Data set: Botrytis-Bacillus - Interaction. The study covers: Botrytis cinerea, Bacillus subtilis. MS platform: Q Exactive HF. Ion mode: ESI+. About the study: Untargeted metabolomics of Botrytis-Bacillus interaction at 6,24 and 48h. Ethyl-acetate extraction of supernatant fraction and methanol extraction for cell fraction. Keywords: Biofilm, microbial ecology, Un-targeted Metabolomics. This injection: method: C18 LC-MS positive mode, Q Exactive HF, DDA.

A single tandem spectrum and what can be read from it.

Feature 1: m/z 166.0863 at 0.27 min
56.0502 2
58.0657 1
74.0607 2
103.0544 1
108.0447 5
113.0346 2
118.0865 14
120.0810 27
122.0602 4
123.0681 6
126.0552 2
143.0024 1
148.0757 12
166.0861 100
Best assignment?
Likely formula C9H11NO2 ([M+H]+, ion C9H12NO2+). Confidence 0.82.
Candidates for C9H11NO2 [M+H]+, with the chance of each: 1-(4-hydroxyanilino)propan-2-one, CC(=O)CNc1ccc(O)cc1 0.06 | 2-(4-aminophenyl)propanoic acid, CC(C(=O)O)c1ccc(N)cc1 0.04 | 5-amino-2-methyl-2,3-dihydro-1-benzofuran-3-ol, CC1Oc2ccc(N)cc2C1O 0.04 | something else 0.86
Fragment ions: m/z 166.0861 precursor | m/z 148.0757 C9H10NO+ (H2O lost) | m/z 126.0552 C6H8NO2+ (C3H4 lost) | m/z 123.0681 C7H9NO+• | m/z 122.0602 C7H8NO+ (C2H4O lost) | m/z 120.0810 C8H10N+ (CH2O2 lost) | m/z 108.0447 C6H6NO+ (C3H6O lost) | m/z 74.0607 C3H8NO+ (C6H4O lost) | m/z 56.0502 C3H6N+
